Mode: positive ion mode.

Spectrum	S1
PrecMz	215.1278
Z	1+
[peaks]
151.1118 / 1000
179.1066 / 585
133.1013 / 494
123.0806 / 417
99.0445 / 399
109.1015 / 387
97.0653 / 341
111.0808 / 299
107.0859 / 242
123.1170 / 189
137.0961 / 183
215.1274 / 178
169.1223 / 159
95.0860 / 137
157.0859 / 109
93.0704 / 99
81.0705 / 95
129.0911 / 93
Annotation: Composition C11H19O4+; not identified further. RT = 5.5 min.
Peaks:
- 81.0705 = C6H9+
- 93.0704 = C7H9+
- 95.0860 = C7H11+
- 97.0653 = C6H9O+
- 99.0445 = C5H7O2+
- 107.0859 = C8H11+
- 109.1015 = C8H13+
- 111.0808 = C7H11O+
- 129.0911 = C7H13O2+ (C4H6O2 lost)
- 151.1118 = C10H15O+ (CH2O2 + H2O lost)
- 157.0859 = C8H13O3+ (C3H6O lost)
- 169.1223 = C10H17O2+ (CH2O2 lost)
- 179.1066 = C11H15O2+ (2 H2O lost)
- 215.1274 = C11H19O4+ (precursor)

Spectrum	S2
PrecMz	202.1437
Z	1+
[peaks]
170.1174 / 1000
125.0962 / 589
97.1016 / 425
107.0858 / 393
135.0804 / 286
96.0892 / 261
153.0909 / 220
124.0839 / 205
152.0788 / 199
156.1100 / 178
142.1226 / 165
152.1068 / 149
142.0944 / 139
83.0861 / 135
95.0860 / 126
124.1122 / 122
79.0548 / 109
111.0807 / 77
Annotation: C10H20NO3+; most likely C10H19NO3 as [M+H]+. No structure assigned. RT = 5.5 min.
Peaks:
- 79.0548 = C6H7+
- 83.0861 = C6H11+
- 95.0860 = C7H11+
- 97.1016 = C7H13+
- 107.0858 = C8H11+ (C2H9NO3 lost)
- 111.0807 = C7H11O+ (C3H9NO2 lost)
- 124.1122 = C8H14N+ (C2H6O3 lost)
- 142.1226 = C8H16NO+ (C2H4O2 lost)
- 152.1068 = C9H14NO+ (CH6O2 lost)
- 153.0909 = C9H13O2+ (CH7NO lost)
- 170.1174 = C9H16NO2+ (CH4O lost)
Chance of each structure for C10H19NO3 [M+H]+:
- methyl 9-amino-9-oxononanoate, COC(=O)CCCCCCCC(N)=O: 0.42
- 10-amino-10-oxodecanoic acid, NC(=O)CCCCCCCCC(=O)O: 0.03
- 8-amino-3,6-dimethyl-8-oxooctanoic acid, CC(CCC(C)CC(=O)O)CC(N)=O: 0.03
- none of these: 0.52

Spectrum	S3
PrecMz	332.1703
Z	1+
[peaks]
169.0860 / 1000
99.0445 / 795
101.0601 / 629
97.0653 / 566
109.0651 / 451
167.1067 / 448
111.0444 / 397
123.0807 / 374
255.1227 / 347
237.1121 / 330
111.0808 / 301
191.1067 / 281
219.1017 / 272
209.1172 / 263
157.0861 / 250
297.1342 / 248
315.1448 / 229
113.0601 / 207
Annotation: C15H26NO7+; most likely C15H22O7 as [M+NH4]+. No structure assigned. RT = 5.5 min.
Peaks:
- 97.0653 = C6H9O+
- 99.0445 = C5H7O2+
- 101.0601 = C5H9O2+
- 109.0651 = C7H9O+
- 111.0444 = C6H7O2+
- 111.0808 = C7H11O+
- 113.0601 = C6H9O2+
- 157.0861 = C8H13O3+
- 167.1067 = C10H15O2+
- 169.0860 = C9H13O3+
- 191.1067 = C12H15O2+
- 209.1172 = C12H17O3+
- 219.1017 = C13H15O3+
- 237.1121 = C13H17O4+ (C2H9NO3 lost)
- 255.1227 = C13H19O5+ (C2H7NO2 lost)
- 297.1342 = C15H21O6+ (H2O + NH3 lost)
- 315.1448 = C15H23O7+ (NH3 lost)

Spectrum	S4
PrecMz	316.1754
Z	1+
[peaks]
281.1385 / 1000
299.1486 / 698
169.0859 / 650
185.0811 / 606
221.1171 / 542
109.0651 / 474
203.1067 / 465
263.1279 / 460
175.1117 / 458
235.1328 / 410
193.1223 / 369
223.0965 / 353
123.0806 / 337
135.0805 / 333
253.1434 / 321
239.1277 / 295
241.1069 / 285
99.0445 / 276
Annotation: C15H26NO6+; most likely C15H22O6 as [M+NH4]+. No structure assigned. RT = 5.5 min.
Peaks:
- 99.0445 = C5H7O2+
- 109.0651 = C7H9O+
- 169.0859 = C9H13O3+
- 175.1117 = C12H15O+
- 185.0811 = C9H13O4+
- 193.1223 = C12H17O2+
- 203.1067 = C13H15O2+
- 221.1171 = C13H17O3+ (C2H9NO3 lost)
- 223.0965 = C12H15O4+ (C3H11NO2 lost)
- 235.1328 = C14H19O3+ (CH7NO3 lost)
- 239.1277 = C13H19O4+ (C2H7NO2 lost)
- 241.1069 = C12H17O5+ (C3H9NO lost)
- 253.1434 = C14H21O4+ (CH5NO2 lost)
- 263.1279 = C15H19O4+ (2 H2O + NH3 lost)
- 281.1385 = C15H21O5+ (H2O + NH3 lost)

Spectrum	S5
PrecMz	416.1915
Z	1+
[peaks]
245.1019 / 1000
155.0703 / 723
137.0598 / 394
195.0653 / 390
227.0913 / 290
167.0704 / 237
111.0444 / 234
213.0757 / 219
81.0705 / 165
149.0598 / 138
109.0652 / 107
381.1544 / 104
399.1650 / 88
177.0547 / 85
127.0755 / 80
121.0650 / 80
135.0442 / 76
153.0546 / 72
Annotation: C19H30NO9+; most likely C19H26O9 as [M+NH4]+. No structure assigned. RT = 5.6 min.
Peaks:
- 81.0705 = C6H9+
- 109.0652 = C7H9O+
- 111.0444 = C6H7O2+
- 121.0650 = C8H9O+
- 127.0755 = C7H11O2+
- 135.0442 = C8H7O2+
- 137.0598 = C8H9O2+
- 149.0598 = C9H9O2+
- 153.0546 = C8H9O3+
- 155.0703 = C8H11O3+
- 167.0704 = C9H11O3+
- 177.0547 = C10H9O3+
- 195.0653 = C10H11O4+
- 213.0757 = C10H13O5+
- 227.0913 = C11H15O5+
- 245.1019 = C11H17O6+
- 381.1544 = C19H25O8+ (H2O + NH3 lost)

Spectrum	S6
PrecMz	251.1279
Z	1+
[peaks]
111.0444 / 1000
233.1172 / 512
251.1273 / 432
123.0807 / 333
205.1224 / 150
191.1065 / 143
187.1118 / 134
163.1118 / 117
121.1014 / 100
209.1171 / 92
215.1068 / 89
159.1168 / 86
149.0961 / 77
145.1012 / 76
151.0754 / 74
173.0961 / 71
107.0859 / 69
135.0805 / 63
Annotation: C14H19O4+; most likely C14H18O4 as [M+H]+. No structure assigned. RT = 5.7 min.
Peaks:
- 107.0859 = C8H11+
- 111.0444 = C6H7O2+
- 145.1012 = C11H13+
- 149.0961 = C10H13O+
- 151.0754 = C9H11O2+
- 159.1168 = C12H15+ (C2H4O4 lost)
- 163.1118 = C11H15O+ (C3H4O3 lost)
- 173.0961 = C12H13O+ (C2H6O3 lost)
- 187.1118 = C13H15O+ (CH2O2 + H2O lost)
- 191.1065 = C12H15O2+ (C2H4O2 lost)
- 205.1224 = C13H17O2+ (CH2O2 lost)
- 209.1171 = C12H17O3+ (C2H2O lost)
- 215.1068 = C14H15O2+ (2 H2O lost)
- 233.1172 = C14H17O3+ (H2O lost)
- 251.1273 = C14H19O4+ (precursor)

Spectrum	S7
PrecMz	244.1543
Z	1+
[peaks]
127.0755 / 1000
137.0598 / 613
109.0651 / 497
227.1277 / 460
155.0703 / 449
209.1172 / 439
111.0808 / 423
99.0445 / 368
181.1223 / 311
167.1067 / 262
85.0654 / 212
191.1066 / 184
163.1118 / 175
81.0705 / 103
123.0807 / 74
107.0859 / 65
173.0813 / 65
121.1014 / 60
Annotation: C12H22NO4+; most likely C12H18O4 as [M+NH4]+. No structure assigned. RT = 5.7 min.
Peaks:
- 81.0705 = C6H9+
- 85.0654 = C5H9O+
- 99.0445 = C5H7O2+
- 107.0859 = C8H11+
- 109.0651 = C7H9O+
- 111.0808 = C7H11O+
- 127.0755 = C7H11O2+
- 155.0703 = C8H11O3+ (C4H11NO lost)
- 163.1118 = C11H15O+ (CH7NO3 lost)
- 167.1067 = C10H15O2+ (C2H7NO2 lost)
- 173.0813 = C8H13O4+ (C4H9N lost)
- 181.1223 = C11H17O2+ (CH5NO2 lost)
- 191.1066 = C12H15O2+ (2 H2O + NH3 lost)
- 209.1172 = C12H17O3+ (H2O + NH3 lost)
- 227.1277 = C12H19O4+ (NH3 lost)

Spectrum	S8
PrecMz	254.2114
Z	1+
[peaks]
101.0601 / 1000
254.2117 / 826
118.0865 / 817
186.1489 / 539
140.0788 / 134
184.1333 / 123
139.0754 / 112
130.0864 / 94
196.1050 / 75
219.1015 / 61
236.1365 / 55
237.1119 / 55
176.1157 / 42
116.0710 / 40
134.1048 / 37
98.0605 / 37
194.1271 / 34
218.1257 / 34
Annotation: Composition C15H28NO2+; not identified further. RT = 5.8 min.
Peaks:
- 101.0601 = C5H9O2+
- 116.0710 = C5H10NO2+
- 118.0865 = C5H12NO2+
- 130.0864 = C6H12NO2+
- 139.0754 = C8H11O2+
- 184.1333 = C10H18NO2+ (C5H10 lost)
- 186.1489 = C10H20NO2+ (C5H8 lost)
- 254.2117 = C15H28NO2+ (precursor)

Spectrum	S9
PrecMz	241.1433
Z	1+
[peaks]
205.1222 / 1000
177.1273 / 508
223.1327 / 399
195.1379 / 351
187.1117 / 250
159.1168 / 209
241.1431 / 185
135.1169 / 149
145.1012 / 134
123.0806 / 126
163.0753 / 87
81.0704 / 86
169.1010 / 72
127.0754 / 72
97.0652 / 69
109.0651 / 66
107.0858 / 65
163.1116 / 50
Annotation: Composition C13H21O4+; not identified further. RT = 5.9 min.
Peaks:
- 81.0704 = C6H9+
- 97.0652 = C6H9O+
- 107.0858 = C8H11+
- 109.0651 = C7H9O+
- 127.0754 = C7H11O2+
- 145.1012 = C11H13+ (C2H8O4 lost)
- 159.1168 = C12H15+ (CH6O4 lost)
- 163.0753 = C10H11O2+ (C3H10O2 lost)
- 163.1116 = C11H15O+ (C2H6O3 lost)
- 169.1010 = C13H13+ (H8O4 lost)
- 177.1273 = C12H17O+ (CH2O2 + H2O lost)
- 187.1117 = C13H15O+ (3 H2O lost)
- 195.1379 = C12H19O2+ (CH2O2 lost)
- 205.1222 = C13H17O2+ (2 H2O lost)
- 223.1327 = C13H19O3+ (H2O lost)
- 241.1431 = C13H21O4+ (precursor)

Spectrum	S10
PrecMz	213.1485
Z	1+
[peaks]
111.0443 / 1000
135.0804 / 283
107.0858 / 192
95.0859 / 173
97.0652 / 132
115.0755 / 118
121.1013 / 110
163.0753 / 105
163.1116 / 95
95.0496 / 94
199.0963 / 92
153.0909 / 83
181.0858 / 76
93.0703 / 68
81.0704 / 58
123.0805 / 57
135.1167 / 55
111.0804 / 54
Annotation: Composition C12H21O3+; not identified further. RT = 6.0 min.
Peaks:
- 81.0704 = C6H9+
- 93.0703 = C7H9+
- 95.0496 = C6H7O+
- 95.0859 = C7H11+
- 97.0652 = C6H9O+
- 107.0858 = C8H11+
- 111.0443 = C6H7O2+
- 111.0804 = C7H11O+
- 115.0755 = C6H11O2+ (C6H10O lost)
- 153.0909 = C9H13O2+ (C3H8O lost)
- 163.1116 = C11H15O+ (CH6O2 lost)

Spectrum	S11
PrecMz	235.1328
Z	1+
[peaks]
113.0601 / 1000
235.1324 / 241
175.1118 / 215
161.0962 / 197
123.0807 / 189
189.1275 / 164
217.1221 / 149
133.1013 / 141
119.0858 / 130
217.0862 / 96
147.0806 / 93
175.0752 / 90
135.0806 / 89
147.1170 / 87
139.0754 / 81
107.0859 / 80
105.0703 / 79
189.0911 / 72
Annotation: Composition C14H19O3+; not identified further. RT = 6.0 min.
Peaks:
- 105.0703 = C8H9+
- 107.0859 = C8H11+
- 113.0601 = C6H9O2+
- 119.0858 = C9H11+
- 139.0754 = C8H11O2+ (C6H8O lost)
- 147.0806 = C10H11O+ (C4H8O2 lost)
- 147.1170 = C11H15+ (C3H4O3 lost)
- 161.0962 = C11H13O+ (C3H6O2 lost)
- 175.0752 = C11H11O2+ (C3H8O lost)
- 175.1118 = C12H15O+ (C2H4O2 lost)
- 189.0911 = C12H13O2+ (C2H6O lost)
- 189.1275 = C13H17O+ (CH2O2 lost)
- 217.1221 = C14H17O2+ (H2O lost)
- 235.1324 = C14H19O3+ (precursor)

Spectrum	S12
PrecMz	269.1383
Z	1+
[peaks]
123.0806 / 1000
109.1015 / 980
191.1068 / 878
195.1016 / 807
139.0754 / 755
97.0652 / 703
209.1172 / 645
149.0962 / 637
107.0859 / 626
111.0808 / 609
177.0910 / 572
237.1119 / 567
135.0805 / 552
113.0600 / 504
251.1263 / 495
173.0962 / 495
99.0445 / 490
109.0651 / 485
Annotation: Composition C14H21O5+; not identified further. RT = 6.1 min.
Peaks:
- 97.0652 = C6H9O+
- 99.0445 = C5H7O2+
- 107.0859 = C8H11+
- 109.0651 = C7H9O+
- 109.1015 = C8H13+
- 111.0808 = C7H11O+
- 113.0600 = C6H9O2+
- 139.0754 = C8H11O2+
- 149.0962 = C10H13O+
- 173.0962 = C12H13O+ (C2H8O4 lost)
- 177.0910 = C11H13O2+ (C3H8O3 lost)
- 191.1068 = C12H15O2+ (C2H6O3 lost)
- 195.1016 = C11H15O3+ (C3H6O2 lost)
- 209.1172 = C12H17O3+ (C2H4O2 lost)

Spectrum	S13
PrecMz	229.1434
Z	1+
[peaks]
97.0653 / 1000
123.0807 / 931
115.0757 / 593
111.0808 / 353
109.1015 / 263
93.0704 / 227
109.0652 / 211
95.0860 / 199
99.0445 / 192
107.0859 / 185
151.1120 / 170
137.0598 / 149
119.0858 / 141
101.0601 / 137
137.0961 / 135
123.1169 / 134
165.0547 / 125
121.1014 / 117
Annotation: Composition C12H21O4+; not identified further. RT = 6.1 min.
Peaks:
- 93.0704 = C7H9+
- 95.0860 = C7H11+
- 97.0653 = C6H9O+
- 99.0445 = C5H7O2+
- 101.0601 = C5H9O2+
- 107.0859 = C8H11+
- 109.0652 = C7H9O+
- 109.1015 = C8H13+
- 111.0808 = C7H11O+
- 115.0757 = C6H11O2+
- 119.0858 = C9H11+
- 151.1120 = C10H15O+ (C2H6O3 lost)

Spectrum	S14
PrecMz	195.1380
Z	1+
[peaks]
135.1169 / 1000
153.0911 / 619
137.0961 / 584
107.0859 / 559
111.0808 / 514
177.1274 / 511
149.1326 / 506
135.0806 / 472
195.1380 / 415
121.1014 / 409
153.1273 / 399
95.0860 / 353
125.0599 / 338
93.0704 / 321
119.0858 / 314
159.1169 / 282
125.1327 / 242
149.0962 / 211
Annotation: Composition C12H19O2+; not identified further. RT = 6.1 min.
Peaks:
- 93.0704 = C7H9+
- 95.0860 = C7H11+
- 107.0859 = C8H11+ (C4H8O2 lost)
- 111.0808 = C7H11O+ (C5H8O lost)
- 119.0858 = C9H11+ (C3H8O2 lost)
- 125.0599 = C7H9O2+ (C5H10 lost)
- 125.1327 = C9H17+ (C3H2O2 lost)
- 149.0962 = C10H13O+ (C2H6O lost)
- 149.1326 = C11H17+ (CH2O2 lost)
- 153.0911 = C9H13O2+ (C3H6 lost)
- 153.1273 = C10H17O+ (C2H2O lost)
- 159.1169 = C12H15+ (2 H2O lost)
- 177.1274 = C12H17O+ (H2O lost)
- 195.1380 = C12H19O2+ (precursor)

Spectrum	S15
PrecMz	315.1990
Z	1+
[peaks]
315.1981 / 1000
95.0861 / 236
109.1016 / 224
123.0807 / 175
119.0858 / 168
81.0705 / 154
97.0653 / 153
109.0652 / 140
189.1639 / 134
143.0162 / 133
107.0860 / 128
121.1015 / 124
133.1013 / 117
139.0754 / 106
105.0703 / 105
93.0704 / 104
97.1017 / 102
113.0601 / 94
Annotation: Formula only (level 4): ion C17H31O3S+; adduct uncertain. RT = 6.1 min.
Peaks:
- 81.0705 = C6H9+
- 93.0704 = C7H9+
- 95.0861 = C7H11+
- 97.0653 = C6H9O+
- 97.1017 = C7H13+
- 105.0703 = C8H9+
- 107.0860 = C8H11+
- 109.0652 = C7H9O+
- 109.1016 = C8H13+
- 113.0601 = C6H9O2+
- 119.0858 = C9H11+
- 139.0754 = C8H11O2+
- 143.0162 = C6H7O2S+
- 189.1639 = C14H21+
- 315.1981 = C17H31O3S+ (precursor)

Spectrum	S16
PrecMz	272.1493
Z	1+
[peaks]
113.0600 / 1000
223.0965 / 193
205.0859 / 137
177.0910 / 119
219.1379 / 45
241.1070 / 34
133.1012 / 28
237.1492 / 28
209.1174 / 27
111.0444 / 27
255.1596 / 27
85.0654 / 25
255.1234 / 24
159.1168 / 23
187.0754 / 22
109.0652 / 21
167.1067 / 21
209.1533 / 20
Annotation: C13H22NO5+; most likely C13H18O5 as [M+NH4]+. No structure assigned. RT = 6.2 min.
Peaks:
- 113.0600 = C6H9O2+
- 177.0910 = C11H13O2+ (C2H9NO3 lost)
- 205.0859 = C12H13O3+ (CH9NO2 lost)
- 223.0965 = C12H15O4+ (CH7NO lost)

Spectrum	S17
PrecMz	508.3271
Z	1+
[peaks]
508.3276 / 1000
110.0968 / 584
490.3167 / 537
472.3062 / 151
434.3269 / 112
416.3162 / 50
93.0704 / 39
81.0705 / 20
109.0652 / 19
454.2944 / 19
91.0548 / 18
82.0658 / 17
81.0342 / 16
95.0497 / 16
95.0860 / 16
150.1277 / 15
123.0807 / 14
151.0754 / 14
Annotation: Composition C28H46NO7+; not identified further. RT = 6.3 min.
Peaks:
- 93.0704 = C7H9+
- 110.0968 = C7H12N+
- 416.3162 = C26H42NO3+ (C2H4O4 lost)
- 434.3269 = C26H44NO4+ (C2H2O3 lost)
- 472.3062 = C28H42NO5+ (2 H2O lost)
- 490.3167 = C28H44NO6+ (H2O lost)
- 508.3276 = C28H46NO7+ (precursor)

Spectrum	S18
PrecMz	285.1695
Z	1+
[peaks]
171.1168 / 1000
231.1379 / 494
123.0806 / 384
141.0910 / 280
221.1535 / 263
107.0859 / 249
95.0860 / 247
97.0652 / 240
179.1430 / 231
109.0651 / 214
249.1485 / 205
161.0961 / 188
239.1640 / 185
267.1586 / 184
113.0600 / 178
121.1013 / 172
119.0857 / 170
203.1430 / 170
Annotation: C15H25O5+; most likely C15H24O5 as [M+H]+. No structure assigned. RT = 6.3 min.
Peaks:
- 95.0860 = C7H11+
- 97.0652 = C6H9O+
- 107.0859 = C8H11+
- 109.0651 = C7H9O+
- 113.0600 = C6H9O2+
- 119.0857 = C9H11+
- 141.0910 = C8H13O2+
- 171.1168 = C13H15+
- 179.1430 = C12H19O+
- 203.1430 = C14H19O+ (CH6O4 lost)
- 221.1535 = C14H21O2+ (CH2O2 + H2O lost)
- 231.1379 = C15H19O2+ (3 H2O lost)
- 239.1640 = C14H23O3+ (CH2O2 lost)
- 249.1485 = C15H21O3+ (2 H2O lost)

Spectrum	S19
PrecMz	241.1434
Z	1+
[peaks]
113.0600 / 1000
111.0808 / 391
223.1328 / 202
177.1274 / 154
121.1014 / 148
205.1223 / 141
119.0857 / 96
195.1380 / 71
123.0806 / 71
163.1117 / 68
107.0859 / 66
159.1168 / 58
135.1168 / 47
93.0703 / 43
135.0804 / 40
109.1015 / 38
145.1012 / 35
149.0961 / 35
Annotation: Composition C13H21O4+; not identified further. RT = 6.4 min.
Peaks:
- 93.0703 = C7H9+
- 107.0859 = C8H11+
- 111.0808 = C7H11O+
- 113.0600 = C6H9O2+
- 119.0857 = C9H11+
- 159.1168 = C12H15+ (CH6O4 lost)
- 163.1117 = C11H15O+ (C2H6O3 lost)
- 177.1274 = C12H17O+ (CH2O2 + H2O lost)
- 195.1380 = C12H19O2+ (CH2O2 lost)
- 205.1223 = C13H17O2+ (2 H2O lost)
- 223.1328 = C13H19O3+ (H2O lost)

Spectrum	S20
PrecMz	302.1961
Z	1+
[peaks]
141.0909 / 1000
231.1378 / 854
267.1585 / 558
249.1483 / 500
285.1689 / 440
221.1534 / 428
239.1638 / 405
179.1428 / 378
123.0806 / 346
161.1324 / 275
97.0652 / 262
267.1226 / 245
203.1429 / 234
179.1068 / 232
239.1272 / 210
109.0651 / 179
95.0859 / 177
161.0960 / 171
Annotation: C15H28NO5+; most likely C15H24O5 as [M+NH4]+. No structure assigned. RT = 6.4 min.
Peaks:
- 95.0859 = C7H11+
- 97.0652 = C6H9O+
- 109.0651 = C7H9O+
- 141.0909 = C8H13O2+
- 161.0960 = C11H13O+
- 161.1324 = C12H17+
- 179.1428 = C12H19O+
- 203.1429 = C14H19O+ (CH9NO4 lost)
- 221.1534 = C14H21O2+ (CH7NO3 lost)
- 231.1378 = C15H19O2+ (H9NO3 lost)
- 249.1483 = C15H21O3+ (2 H2O + NH3 lost)
Chance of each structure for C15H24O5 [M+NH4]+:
- Dihydroartemisinin, CC1CCC2C(C)C(O)OC3OC4(C)CCC1C32OO4: 0.14
- none of these: 0.86

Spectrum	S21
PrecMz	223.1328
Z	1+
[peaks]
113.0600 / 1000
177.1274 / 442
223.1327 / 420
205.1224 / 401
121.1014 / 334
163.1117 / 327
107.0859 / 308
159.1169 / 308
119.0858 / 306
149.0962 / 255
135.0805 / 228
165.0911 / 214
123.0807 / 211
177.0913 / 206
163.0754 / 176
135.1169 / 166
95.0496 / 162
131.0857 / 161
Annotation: Composition C13H19O3+; not identified further. RT = 6.4 min.
Peaks:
- 95.0496 = C6H7O+
- 107.0859 = C8H11+
- 113.0600 = C6H9O2+
- 119.0858 = C9H11+
- 131.0857 = C10H11+ (C3H8O3 lost)
- 149.0962 = C10H13O+ (C3H6O2 lost)
- 159.1169 = C12H15+ (CH2O2 + H2O lost)
- 163.0754 = C10H11O2+ (C3H8O lost)
- 163.1117 = C11H15O+ (C2H4O2 lost)
- 165.0911 = C10H13O2+ (C3H6O lost)
- 177.0913 = C11H13O2+ (C2H6O lost)
- 177.1274 = C12H17O+ (CH2O2 lost)
- 205.1224 = C13H17O2+ (H2O lost)
- 223.1327 = C13H19O3+ (precursor)

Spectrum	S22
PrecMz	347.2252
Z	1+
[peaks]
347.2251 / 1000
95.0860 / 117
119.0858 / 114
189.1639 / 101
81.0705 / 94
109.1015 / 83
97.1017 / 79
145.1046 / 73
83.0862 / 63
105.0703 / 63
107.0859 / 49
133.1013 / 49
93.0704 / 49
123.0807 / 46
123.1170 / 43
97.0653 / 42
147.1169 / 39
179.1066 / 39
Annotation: Level 4: C18H34O4S | [M+H]+. RT = 6.4 min.
Peaks:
- 81.0705 = C6H9+
- 83.0862 = C6H11+
- 93.0704 = C7H9+
- 95.0860 = C7H11+
- 97.0653 = C6H9O+
- 97.1017 = C7H13+
- 105.0703 = C8H9+
- 107.0859 = C8H11+
- 109.1015 = C8H13+
- 119.0858 = C9H11+
- 145.1046 = C8H17S+
- 147.1169 = C11H15+
- 179.1066 = C11H15O2+
- 189.1639 = C14H21+
- 347.2251 = C18H35O4S+ (precursor)

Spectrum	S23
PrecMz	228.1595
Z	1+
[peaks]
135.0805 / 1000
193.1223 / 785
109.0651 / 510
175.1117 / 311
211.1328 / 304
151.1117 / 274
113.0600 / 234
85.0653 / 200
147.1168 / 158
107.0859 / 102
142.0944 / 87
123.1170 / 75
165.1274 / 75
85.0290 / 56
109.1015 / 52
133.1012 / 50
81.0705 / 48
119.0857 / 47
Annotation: C12H22NO3+; most likely C12H18O3 as [M+NH4]+. No structure assigned. RT = 6.4 min.
Peaks:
- 81.0705 = C6H9+
- 85.0290 = C4H5O2+
- 85.0653 = C5H9O+
- 107.0859 = C8H11+
- 109.0651 = C7H9O+
- 109.1015 = C8H13+
- 113.0600 = C6H9O2+
- 119.0857 = C9H11+
- 147.1168 = C11H15+ (CH7NO3 lost)
- 151.1117 = C10H15O+ (C2H7NO2 lost)
- 165.1274 = C11H17O+ (CH5NO2 lost)
- 175.1117 = C12H15O+ (2 H2O + NH3 lost)
- 193.1223 = C12H17O2+ (H2O + NH3 lost)
- 211.1328 = C12H19O3+ (NH3 lost)

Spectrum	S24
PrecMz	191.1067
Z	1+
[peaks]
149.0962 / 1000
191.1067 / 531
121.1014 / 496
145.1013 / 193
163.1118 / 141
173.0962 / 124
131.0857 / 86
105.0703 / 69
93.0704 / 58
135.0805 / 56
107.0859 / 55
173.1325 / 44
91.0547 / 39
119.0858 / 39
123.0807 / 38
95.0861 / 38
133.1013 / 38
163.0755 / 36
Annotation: Composition C12H15O2+; not identified further. RT = 6.6 min.
Peaks:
- 93.0704 = C7H9+ (C5H6O2 lost)
- 105.0703 = C8H9+ (C4H6O2 lost)
- 107.0859 = C8H11+ (C4H4O2 lost)
- 131.0857 = C10H11+ (C2H4O2 lost)
- 145.1013 = C11H13+ (CH2O2 lost)
- 149.0962 = C10H13O+ (C2H2O lost)
- 163.1118 = C11H15O+ (CO lost)
- 173.0962 = C12H13O+ (H2O lost)
- 191.1067 = C12H15O2+ (precursor)

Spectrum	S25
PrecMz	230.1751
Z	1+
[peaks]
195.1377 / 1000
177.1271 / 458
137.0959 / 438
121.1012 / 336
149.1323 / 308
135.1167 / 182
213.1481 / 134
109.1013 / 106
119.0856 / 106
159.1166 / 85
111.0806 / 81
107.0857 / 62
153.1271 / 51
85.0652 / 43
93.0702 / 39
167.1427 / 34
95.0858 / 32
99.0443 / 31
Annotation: C12H24NO3+; most likely C12H20O3 as [M+NH4]+. No structure assigned. RT = 6.6 min.
Peaks:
- 85.0652 = C5H9O+
- 107.0857 = C8H11+
- 109.1013 = C8H13+
- 111.0806 = C7H11O+
- 119.0856 = C9H11+
- 149.1323 = C11H17+ (CH7NO3 lost)
- 153.1271 = C10H17O+ (C2H7NO2 lost)
- 159.1166 = C12H15+ (H9NO3 lost)
- 177.1271 = C12H17O+ (2 H2O + NH3 lost)
- 195.1377 = C12H19O2+ (H2O + NH3 lost)

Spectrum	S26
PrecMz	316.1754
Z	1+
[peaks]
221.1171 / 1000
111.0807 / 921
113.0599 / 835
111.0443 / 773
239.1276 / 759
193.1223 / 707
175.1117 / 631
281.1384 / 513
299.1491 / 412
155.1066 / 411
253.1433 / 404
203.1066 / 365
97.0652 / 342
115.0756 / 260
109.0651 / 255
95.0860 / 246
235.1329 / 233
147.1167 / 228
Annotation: C15H26NO6+; most likely C15H22O6 as [M+NH4]+. No structure assigned. RT = 6.7 min.
Peaks:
- 95.0860 = C7H11+
- 97.0652 = C6H9O+
- 109.0651 = C7H9O+
- 111.0443 = C6H7O2+
- 111.0807 = C7H11O+
- 113.0599 = C6H9O2+
- 115.0756 = C6H11O2+
- 147.1167 = C11H15+
- 155.1066 = C9H15O2+
- 175.1117 = C12H15O+
- 193.1223 = C12H17O2+
- 203.1066 = C13H15O2+
- 221.1171 = C13H17O3+ (C2H9NO3 lost)
- 235.1329 = C14H19O3+ (CH7NO3 lost)
- 239.1276 = C13H19O4+ (C2H7NO2 lost)
- 253.1433 = C14H21O4+ (CH5NO2 lost)
- 281.1384 = C15H21O5+ (H2O + NH3 lost)
- 299.1491 = C15H23O6+ (NH3 lost)

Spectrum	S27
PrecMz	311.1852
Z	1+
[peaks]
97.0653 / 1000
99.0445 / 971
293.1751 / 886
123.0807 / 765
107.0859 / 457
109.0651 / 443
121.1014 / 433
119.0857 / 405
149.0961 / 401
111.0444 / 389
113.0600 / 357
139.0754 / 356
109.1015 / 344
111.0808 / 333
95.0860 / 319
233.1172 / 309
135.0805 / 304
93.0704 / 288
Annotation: Composition C17H27O5+; not identified further. RT = 6.7 min.
Peaks:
- 93.0704 = C7H9+
- 95.0860 = C7H11+
- 97.0653 = C6H9O+
- 99.0445 = C5H7O2+
- 107.0859 = C8H11+
- 109.0651 = C7H9O+
- 109.1015 = C8H13+
- 111.0444 = C6H7O2+
- 111.0808 = C7H11O+
- 113.0600 = C6H9O2+
- 119.0857 = C9H11+
- 139.0754 = C8H11O2+
- 149.0961 = C10H13O+
- 233.1172 = C14H17O3+ (C3H10O2 lost)
- 293.1751 = C17H25O4+ (H2O lost)

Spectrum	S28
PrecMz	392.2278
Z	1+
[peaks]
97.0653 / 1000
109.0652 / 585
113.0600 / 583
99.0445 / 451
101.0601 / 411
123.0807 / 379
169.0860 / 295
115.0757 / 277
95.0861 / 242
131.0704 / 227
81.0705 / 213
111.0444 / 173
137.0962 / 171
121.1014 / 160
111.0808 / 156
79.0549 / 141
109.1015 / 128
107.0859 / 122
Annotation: C18H34NO8+; most likely C18H30O8 as [M+NH4]+. No structure assigned. RT = 6.7 min.
Peaks:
- 79.0549 = C6H7+
- 81.0705 = C6H9+
- 95.0861 = C7H11+
- 97.0653 = C6H9O+
- 99.0445 = C5H7O2+
- 101.0601 = C5H9O2+
- 107.0859 = C8H11+
- 109.0652 = C7H9O+
- 109.1015 = C8H13+
- 111.0444 = C6H7O2+
- 111.0808 = C7H11O+
- 113.0600 = C6H9O2+
- 115.0757 = C6H11O2+
- 131.0704 = C6H11O3+
- 169.0860 = C9H13O3+
Chance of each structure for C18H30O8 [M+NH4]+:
- CC(OCC1CO1)C(OCC1CO1)C(OCC1CO1)C(C)OCC1CO1: 0.07
- C(OCC(COCC1CO1)C(COCC1CO1)COCC1CO1)C1CO1: 0.04
- none of these: 0.89

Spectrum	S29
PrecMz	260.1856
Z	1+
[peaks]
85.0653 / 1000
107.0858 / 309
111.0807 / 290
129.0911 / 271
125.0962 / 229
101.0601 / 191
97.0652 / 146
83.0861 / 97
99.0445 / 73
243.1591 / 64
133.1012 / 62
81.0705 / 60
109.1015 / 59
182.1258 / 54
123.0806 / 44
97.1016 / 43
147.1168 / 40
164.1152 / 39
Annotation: Composition C13H26NO4+; not identified further. RT = 6.8 min.
Peaks:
- 81.0705 = C6H9+
- 83.0861 = C6H11+
- 85.0653 = C5H9O+
- 97.0652 = C6H9O+
- 97.1016 = C7H13+
- 99.0445 = C5H7O2+
- 101.0601 = C5H9O2+
- 107.0858 = C8H11+
- 109.1015 = C8H13+
- 111.0807 = C7H11O+
- 129.0911 = C7H13O2+
- 243.1591 = C13H23O4+ (NH3 lost)

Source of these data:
Source given for the study: environmental samples
MS platform: Q Exactive
Sample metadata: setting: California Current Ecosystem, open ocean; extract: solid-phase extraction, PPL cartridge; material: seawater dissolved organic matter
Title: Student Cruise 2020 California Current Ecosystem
